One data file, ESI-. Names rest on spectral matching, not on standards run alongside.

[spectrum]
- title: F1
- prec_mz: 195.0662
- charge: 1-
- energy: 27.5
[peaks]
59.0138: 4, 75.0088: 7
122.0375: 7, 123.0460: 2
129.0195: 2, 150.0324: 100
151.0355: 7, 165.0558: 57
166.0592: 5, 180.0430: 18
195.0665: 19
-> The ion is C10H11O4-. Estimated probability 1.00.
Fragment ions: 195.0665 precursor | 180.0430 C9H8O4-• | 165.0558 C9H9O3- (loss of CH2O) | 150.0324 C8H6O3-• | 75.0088 C2H3O3- | 59.0138 C2H3O2-

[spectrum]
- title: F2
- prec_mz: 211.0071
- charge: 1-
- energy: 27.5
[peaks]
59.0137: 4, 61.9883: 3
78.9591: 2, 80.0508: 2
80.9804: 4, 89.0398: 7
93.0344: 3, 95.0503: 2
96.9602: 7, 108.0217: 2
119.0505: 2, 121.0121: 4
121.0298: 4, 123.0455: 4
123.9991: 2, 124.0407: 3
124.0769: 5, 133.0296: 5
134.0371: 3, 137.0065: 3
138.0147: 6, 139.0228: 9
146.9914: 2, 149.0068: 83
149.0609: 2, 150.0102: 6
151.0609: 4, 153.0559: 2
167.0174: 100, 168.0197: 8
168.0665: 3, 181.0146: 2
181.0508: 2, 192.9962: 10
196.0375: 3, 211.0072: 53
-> Ion C9H7O4S-, likely [M-H]- of C9H8O4S; structure open. Estimated probability 0.97.
Structure candidates for C9H8O4S [M-H]-, most likely first: 1,1-dihydroxy-1-benzothiophene-5-carboxylic acid, O=C(O)c1ccc2c(c1)C=CS2(O)O: 8% | O=C(O)C(S)=Cc1ccc(O)c(O)c1 (in silico): 5% | 1,1-dihydroxy-1-benzothiophene-4-carboxylic acid, O=C(O)c1cccc2c1C=CS2(O)O: 4% | not listed: 83%
Fragment ions: 211.0072 precursor | 192.9962 C9H5O3S- (loss of H2O) | 167.0174 C8H7O2S- (loss of CO2) | 149.0068 C8H5OS- (loss of CH2O3) | 139.0228 C7H7OS- (loss of C2O3) | 133.0296 C8H5O2- (loss of CH2O2S) | 123.0455 C7H7O2- (loss of C2O2S) | 121.0298 C7H5O2- (loss of C2H2O2S) | 96.9602 HO4S- | 89.0398 C7H5- | 80.9804 C4HS- | 59.0137 C2H3O2-

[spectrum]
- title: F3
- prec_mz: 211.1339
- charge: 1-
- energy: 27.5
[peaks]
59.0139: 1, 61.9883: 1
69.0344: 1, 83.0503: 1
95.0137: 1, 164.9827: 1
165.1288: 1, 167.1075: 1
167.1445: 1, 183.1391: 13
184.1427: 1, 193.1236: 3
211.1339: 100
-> The ion is C12H19O3-. Likely class: Fatty Acyls. Estimated probability 1.00.
Fragment ions: 211.1339 precursor | 193.1236 C12H17O2- (loss of H2O) | 183.1391 C11H19O2- (loss of CO) | 167.1445 C11H19O- (loss of CO2) | 167.1075 C10H15O2- (loss of C2H4O) | 165.1288 C11H17O- (loss of CH2O2) | 95.0137 C5H3O2- | 69.0344 C4H5O-

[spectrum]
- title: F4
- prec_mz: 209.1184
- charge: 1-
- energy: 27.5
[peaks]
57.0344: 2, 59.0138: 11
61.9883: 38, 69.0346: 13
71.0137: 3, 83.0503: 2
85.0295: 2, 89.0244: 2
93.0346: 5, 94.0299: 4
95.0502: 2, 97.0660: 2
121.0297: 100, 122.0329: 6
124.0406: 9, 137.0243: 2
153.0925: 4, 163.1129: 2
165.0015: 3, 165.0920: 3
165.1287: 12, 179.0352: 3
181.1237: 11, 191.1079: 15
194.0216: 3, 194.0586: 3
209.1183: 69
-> The ion is C12H17O3-. Estimated probability 1.00.
Fragment ions: 209.1183 precursor | 191.1079 C12H15O2- (loss of H2O) | 181.1237 C11H17O2- (loss of CO) | 165.1287 C11H17O- (loss of CO2) | 153.0925 C9H13O2- (loss of C3H4O) | 121.0297 C7H5O2- (loss of C5H12O) | 93.0346 C6H5O- | 69.0346 C4H5O- | 59.0138 C2H3O2-

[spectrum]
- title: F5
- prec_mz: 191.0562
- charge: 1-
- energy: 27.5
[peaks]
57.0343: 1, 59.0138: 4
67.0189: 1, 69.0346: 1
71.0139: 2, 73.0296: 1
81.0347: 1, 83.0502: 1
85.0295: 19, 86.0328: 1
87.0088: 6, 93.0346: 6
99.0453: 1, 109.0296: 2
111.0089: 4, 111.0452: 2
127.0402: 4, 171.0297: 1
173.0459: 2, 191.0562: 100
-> C7H12O6, seen as [M-H]-. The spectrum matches Quinic acid, O=C(O)C1(O)CC(O)C(O)C(O)C1 (MSI level 2). Regioisomers cannot be ruled out by MS2. Class: Organooxygen compounds.
Fragment ions: 191.0562 precursor | 173.0459 C7H9O5- (loss of H2O) | 127.0402 C6H7O3- (loss of CH2O2 + H2O) | 111.0452 C6H7O2- (loss of CH4O4) | 109.0296 C6H5O2- (loss of CH6O4) | 99.0453 C5H7O2- (loss of C2H4O4) | 93.0346 C6H5O- (loss of CH6O5) | 87.0088 C3H3O3- | 85.0295 C4H5O2- | 83.0502 C5H7O- | 81.0347 C5H5O- | 73.0296 C3H5O2- | 71.0139 C3H3O2- | 69.0346 C4H5O- | 67.0189 C4H3O- | 59.0138 C2H3O2- acetate or sugar cross-ring ion | 57.0343 C3H5O-

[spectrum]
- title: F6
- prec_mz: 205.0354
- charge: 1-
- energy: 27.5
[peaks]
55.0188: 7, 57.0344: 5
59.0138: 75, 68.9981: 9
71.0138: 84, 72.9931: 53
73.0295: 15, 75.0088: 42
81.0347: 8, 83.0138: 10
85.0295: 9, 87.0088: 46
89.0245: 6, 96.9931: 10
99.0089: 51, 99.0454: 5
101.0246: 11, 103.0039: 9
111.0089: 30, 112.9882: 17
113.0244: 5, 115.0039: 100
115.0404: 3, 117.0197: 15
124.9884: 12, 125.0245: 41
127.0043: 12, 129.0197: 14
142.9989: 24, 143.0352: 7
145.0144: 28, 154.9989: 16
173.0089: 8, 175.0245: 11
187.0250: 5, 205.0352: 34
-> The ion is C7H9O7-. Estimated probability 1.00.
Fragment ions: 205.0352 precursor | 187.0250 C7H7O6- (loss of H2O) | 175.0245 C6H7O6- (loss of CH2O) | 173.0089 C6H5O6- (loss of CH4O) | 145.0144 C5H5O5- (loss of C2H4O2) | 143.0352 C6H7O4- (loss of CH2O3) | 142.9989 C5H3O5- (loss of C2H6O2) | 129.0197 C5H5O4- (loss of C2H4O3) | 127.0043 C5H3O4- (loss of C2H6O3) | 125.0245 C6H5O3- (loss of CH4O4) | 117.0197 C4H5O4- (loss of C3H4O3) | 115.0039 C4H3O4- (loss of C3H6O3) | 113.0244 C5H5O3- (loss of C2H4O4) | 112.9882 C4HO4- (loss of C3H8O3) | 111.0089 C5H3O3- (loss of C2H6O4) | 103.0039 C3H3O4- | 101.0246 C4H5O3- | 99.0454 C5H7O2- | 99.0089 C4H3O3- | 96.9931 C4HO3- | 89.0245 C3H5O3- | 87.0088 C3H3O3- | 85.0295 C4H5O2- | 83.0138 C4H3O2- | 81.0347 C5H5O- | 75.0088 C2H3O3- | 73.0295 C3H5O2- | 72.9931 C2HO3- | 71.0138 C3H3O2- | 68.9981 C3HO2- | 59.0138 C2H3O2- | 57.0344 C3H5O- | 55.0188 C3H3O-

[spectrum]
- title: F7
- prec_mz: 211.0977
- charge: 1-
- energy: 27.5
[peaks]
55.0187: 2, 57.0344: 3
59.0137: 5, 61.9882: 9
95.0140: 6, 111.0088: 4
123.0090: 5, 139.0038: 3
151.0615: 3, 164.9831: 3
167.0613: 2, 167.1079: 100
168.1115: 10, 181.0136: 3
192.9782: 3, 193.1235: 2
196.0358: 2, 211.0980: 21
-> Ion C11H15O4-, likely [M-H]- of C11H16O4; structure open. Estimated probability 0.93.
Structure candidates for C11H16O4 [M-H]-, most likely first: 4-Methyl-5-oxo-2-pentyl-2,5-dihydro-3-furancarboxylic acid, CCCCCC1OC(=O)C(C)=C1C(=O)O: 16% | 4-pentyl-3,3a,4,6a-tetrahydrofuro[2,3-c]furan-2,6-dione, CCCCCC1OC(=O)C2OC(=O)CC12: 5% | not listed: 79%
Fragment ions: 211.0980 precursor | 167.1079 C10H15O2- (loss of CO2) | 95.0140 C5H3O2- | 59.0137 C2H3O2-

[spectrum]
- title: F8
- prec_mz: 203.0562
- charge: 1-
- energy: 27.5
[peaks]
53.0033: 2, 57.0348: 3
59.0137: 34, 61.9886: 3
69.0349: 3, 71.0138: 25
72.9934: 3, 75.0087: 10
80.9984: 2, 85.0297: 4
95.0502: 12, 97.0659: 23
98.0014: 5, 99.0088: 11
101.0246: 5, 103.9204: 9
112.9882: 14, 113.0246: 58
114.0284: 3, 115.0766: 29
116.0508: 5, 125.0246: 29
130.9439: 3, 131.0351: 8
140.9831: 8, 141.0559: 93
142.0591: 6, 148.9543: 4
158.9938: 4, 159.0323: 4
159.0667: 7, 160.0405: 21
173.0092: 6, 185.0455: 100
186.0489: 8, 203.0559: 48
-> Ion C8H11O6-, likely [M-H]- of C8H12O6; structure open. Estimated probability 0.97.
Structure candidates for C8H12O6 [M-H]-, most likely first: pentane-1,3,5-tricarboxylic acid, O=C(O)CCC(CCC(=O)O)C(=O)O: 18% | not listed: 82%
Fragment ions: 203.0559 precursor | 185.0455 C8H9O5- (loss of H2O) | 173.0092 C6H5O6- (loss of C2H6) | 159.0667 C7H11O4- (loss of CO2) | 158.9938 C5H3O6- (loss of C3H8) | 141.0559 C7H9O3- (loss of CH2O3) | 131.0351 C5H7O4- (loss of C3H4O2) | 125.0246 C6H5O3- (loss of C2H6O3) | 115.0766 C6H11O2- (loss of C2O4) | 113.0246 C5H5O3- (loss of C3H6O3) | 112.9882 C4HO4- (loss of C4H10O2) | 101.0246 C4H5O3- | 99.0088 C4H3O3- | 97.0659 C6H9O- | 95.0502 C6H7O- | 75.0087 C2H3O3- | 71.0138 C3H3O2- | 59.0137 C2H3O2-

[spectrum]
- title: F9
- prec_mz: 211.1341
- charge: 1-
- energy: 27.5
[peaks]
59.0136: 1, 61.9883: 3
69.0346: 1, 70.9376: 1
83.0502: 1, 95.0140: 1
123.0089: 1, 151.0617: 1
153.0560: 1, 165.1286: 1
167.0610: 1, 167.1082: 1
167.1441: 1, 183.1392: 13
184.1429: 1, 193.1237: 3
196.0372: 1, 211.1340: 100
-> The ion is C12H19O3-. Likely class: Fatty Acyls. Estimated probability 1.00.
Fragment ions: 211.1340 precursor | 193.1237 C12H17O2- (loss of H2O) | 183.1392 C11H19O2- (loss of CO) | 167.1441 C11H19O- (loss of CO2) | 167.1082 C10H15O2- (loss of C2H4O) | 165.1286 C11H17O- (loss of CH2O2) | 95.0140 C5H3O2- | 83.0502 C5H7O- | 69.0346 C4H5O-

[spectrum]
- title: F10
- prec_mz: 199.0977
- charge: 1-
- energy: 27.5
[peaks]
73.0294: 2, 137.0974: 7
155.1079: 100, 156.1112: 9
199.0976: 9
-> Ion C10H15O4-, likely [M-H]- of C10H16O4; structure open. Estimated probability 1.00.
Structure candidates for C10H16O4 [M-H]-, most likely first: 2,7-dimethyloct-4-enedioic acid, CC(CC=CCC(C)C(=O)O)C(=O)O: 11% | 2,6R-Dimethyl-2E-octen-1,8-dioic acid, CC(=CCCC(C)CC(=O)O)C(=O)O: 7% | not listed: 82%
Fragment ions: 199.0976 precursor | 155.1079 C9H15O2- (loss of CO2) | 137.0974 C9H13O- (loss of CH2O3)

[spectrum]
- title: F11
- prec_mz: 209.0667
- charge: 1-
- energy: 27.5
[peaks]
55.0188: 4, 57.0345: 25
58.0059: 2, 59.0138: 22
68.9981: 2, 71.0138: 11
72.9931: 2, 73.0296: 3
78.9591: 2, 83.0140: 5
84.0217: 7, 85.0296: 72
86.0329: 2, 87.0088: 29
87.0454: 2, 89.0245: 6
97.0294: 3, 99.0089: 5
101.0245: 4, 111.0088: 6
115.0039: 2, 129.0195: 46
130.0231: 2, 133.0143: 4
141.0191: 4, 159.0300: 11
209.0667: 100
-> Ion C7H13O7-, likely [M-H]- of C7H14O7; structure open. Estimated probability 0.99.
Structure candidates for C7H14O7 [M-H]-, most likely first: 2,4,5,6-tetrahydroxy-3-methoxyhexanoic acid, COC(C(O)C(=O)O)C(O)C(O)CO (in silico): 12% | COC(CO)C(O)C(O)C(O)C(=O)O (in silico): 3% | not listed: 85%
Fragment ions: 209.0667 precursor | 159.0300 C6H7O5- (loss of CH6O2) | 141.0191 C6H5O4- (loss of CH8O3) | 133.0143 C4H5O5- (loss of C3H8O2) | 129.0195 C5H5O4- (loss of C2H8O3) | 111.0088 C5H3O3- (loss of C2H10O4) | 101.0245 C4H5O3- | 99.0089 C4H3O3- | 89.0245 C3H5O3- | 87.0088 C3H3O3- | 85.0296 C4H5O2- | 83.0140 C4H3O2- | 71.0138 C3H3O2- | 59.0138 C2H3O2- | 57.0345 C3H5O- | 55.0188 C3H3O-

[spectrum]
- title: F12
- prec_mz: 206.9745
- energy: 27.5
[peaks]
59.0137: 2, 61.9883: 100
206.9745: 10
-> Not annotated.

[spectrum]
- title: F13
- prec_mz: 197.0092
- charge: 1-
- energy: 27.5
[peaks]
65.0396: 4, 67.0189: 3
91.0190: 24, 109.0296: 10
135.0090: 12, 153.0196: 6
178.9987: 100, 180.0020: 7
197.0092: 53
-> Ion C8H5O6-, likely [M-H]- of C8H6O6; structure open. Likely class: Benzene and substituted derivatives. Estimated probability 0.99.
Structure candidates for C8H6O6 [M-H]-, most likely first: 4,6-dihydroxybenzene-1,3-dicarboxylic acid, O=C(O)c1cc(C(=O)O)c(O)cc1O: 6% | 2,4-dihydroxybenzene-1,3-dicarboxylic acid, O=C(O)c1ccc(O)c(C(=O)O)c1O: 6% | not listed: 88%
Fragment ions: 197.0092 precursor | 153.0196 C7H5O4- (loss of CO2) | 109.0296 C6H5O2- (loss of C2O4) | 65.0396 C5H5-

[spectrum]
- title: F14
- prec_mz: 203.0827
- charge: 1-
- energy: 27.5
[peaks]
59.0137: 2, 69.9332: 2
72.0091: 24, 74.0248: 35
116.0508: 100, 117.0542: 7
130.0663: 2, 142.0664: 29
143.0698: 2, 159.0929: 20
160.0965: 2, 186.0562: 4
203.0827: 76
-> C11H12N2O2, seen as [M-H]-. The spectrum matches Tryptophan, NC(Cc1c[nH]c2ccccc12)C(=O)O (MSI level 2).
Fragment ions: 203.0827 precursor | 186.0562 C11H8NO2- (loss of NH3) | 159.0929 C10H11N2- (loss of CO2) | 142.0664 C10H8N- (loss of CH3NO2) | 130.0663 C9H8N- (piece *Cc1c[nH]c2ccccc12) | 116.0508 C8H6N- (piece *c1c[nH]c2ccccc12) | 74.0248 C2H4NO2- glycinate | 72.0091 C2H2NO2-

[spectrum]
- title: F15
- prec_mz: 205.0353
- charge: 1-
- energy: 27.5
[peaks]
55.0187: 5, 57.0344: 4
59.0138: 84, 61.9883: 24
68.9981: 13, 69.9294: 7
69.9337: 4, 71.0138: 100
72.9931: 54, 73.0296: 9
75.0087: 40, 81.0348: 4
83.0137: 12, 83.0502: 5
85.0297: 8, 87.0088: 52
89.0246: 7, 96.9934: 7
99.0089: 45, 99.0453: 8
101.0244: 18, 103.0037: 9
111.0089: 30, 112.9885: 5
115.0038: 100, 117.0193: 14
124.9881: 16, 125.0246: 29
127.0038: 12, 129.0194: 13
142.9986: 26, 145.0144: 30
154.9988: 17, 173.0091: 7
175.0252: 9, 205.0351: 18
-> The ion is C7H9O7-. Estimated probability 1.00.
Fragment ions: 205.0351 precursor | 175.0252 C6H7O6- (loss of CH2O) | 173.0091 C6H5O6- (loss of CH4O) | 145.0144 C5H5O5- (loss of C2H4O2) | 142.9986 C5H3O5- (loss of C2H6O2) | 129.0194 C5H5O4- (loss of C2H4O3) | 127.0038 C5H3O4- (loss of C2H6O3) | 125.0246 C6H5O3- (loss of CH4O4) | 117.0193 C4H5O4- (loss of C3H4O3) | 115.0038 C4H3O4- (loss of C3H6O3) | 112.9885 C4HO4- (loss of C3H8O3) | 111.0089 C5H3O3- (loss of C2H6O4) | 103.0037 C3H3O4- | 101.0244 C4H5O3- | 99.0453 C5H7O2- | 99.0089 C4H3O3- | 96.9934 C4HO3- | 89.0246 C3H5O3- | 87.0088 C3H3O3- | 85.0297 C4H5O2- | 83.0502 C5H7O- | 83.0137 C4H3O2- | 81.0348 C5H5O- | 75.0087 C2H3O3- | 73.0296 C3H5O2- | 72.9931 C2HO3- | 71.0138 C3H3O2- | 68.9981 C3HO2- | 59.0138 C2H3O2- | 57.0344 C3H5O- | 55.0187 C3H3O-

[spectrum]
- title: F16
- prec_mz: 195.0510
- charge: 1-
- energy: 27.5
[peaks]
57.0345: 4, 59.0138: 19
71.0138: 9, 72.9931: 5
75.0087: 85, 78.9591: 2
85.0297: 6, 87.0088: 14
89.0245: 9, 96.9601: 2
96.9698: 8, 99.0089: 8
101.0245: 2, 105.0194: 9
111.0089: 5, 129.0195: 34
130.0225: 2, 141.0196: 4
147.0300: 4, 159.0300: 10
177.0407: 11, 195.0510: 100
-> Level 3: C6H12O7 | [M-H]- | Gluconic acid or isomer | O=C(O)C(O)C(O)C(O)C(O)CO. (Organic oxygen compounds / Organooxygen compounds).
Fragment ions: 195.0510 precursor | 177.0407 C6H9O6- (loss of H2O) | 159.0300 C6H7O5- (loss of 2 H2O) | 141.0196 C6H5O4- (loss of 3 H2O) | 129.0195 C5H5O4- (loss of CH6O3) | 111.0089 C5H3O3- (loss of CH8O4) | 101.0245 C4H5O3- (loss of C2H6O4) | 99.0089 C4H3O3- (loss of C2H8O4) | 89.0245 C3H5O3- | 87.0088 C3H3O3- | 85.0297 C4H5O2- | 75.0087 C2H3O3- | 72.9931 C2HO3- | 71.0138 C3H3O2- | 59.0138 C2H3O2- | 57.0345 C3H5O-

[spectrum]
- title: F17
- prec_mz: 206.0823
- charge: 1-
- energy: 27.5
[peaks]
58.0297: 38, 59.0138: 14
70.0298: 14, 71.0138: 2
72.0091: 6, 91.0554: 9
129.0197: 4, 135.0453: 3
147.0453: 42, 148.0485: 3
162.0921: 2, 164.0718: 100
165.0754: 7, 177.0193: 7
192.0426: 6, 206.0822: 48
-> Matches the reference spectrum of N-acetylphenylalanine. Formula C11H13NO3, ion [M-H]-, structure CC(=O)NC(Cc1ccccc1)C(=O)O.
Fragment ions: 206.0822 precursor | 164.0718 C9H10NO2- (loss of C2H2O) | 162.0921 C10H12NO- (loss of CO2) | 147.0453 C9H7O2- (piece *C(Cc1ccccc1)C(=O)O) | 91.0554 C7H7- (piece *Cc1ccccc1) | 72.0091 C2H2NO2- | 70.0298 C3H4NO- | 58.0297 C2H4NO-

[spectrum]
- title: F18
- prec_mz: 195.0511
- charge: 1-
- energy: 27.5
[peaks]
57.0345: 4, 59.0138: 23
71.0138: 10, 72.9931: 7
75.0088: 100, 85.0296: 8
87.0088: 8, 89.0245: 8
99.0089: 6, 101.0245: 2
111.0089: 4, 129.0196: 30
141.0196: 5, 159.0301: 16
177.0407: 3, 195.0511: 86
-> Tentative: Gluconic acid (C6H12O7, [M-H]-), C(O)(CO)C(O)C(O)C(O)C(=O)O, or a close isomer. Class: Organic oxygen compounds / Organooxygen compounds.
Fragment ions: 195.0511 precursor | 177.0407 C6H9O6- (loss of H2O) | 159.0301 C6H7O5- (loss of 2 H2O) | 129.0196 C5H5O4- (loss of CH6O3) | 99.0089 C4H3O3- (loss of C2H8O4) | 89.0245 C3H5O3- | 87.0088 C3H3O3- | 85.0296 C4H5O2- | 75.0088 C2H3O3- | 72.9931 C2HO3- | 71.0138 C3H3O2- | 59.0138 C2H3O2- | 57.0345 C3H5O-
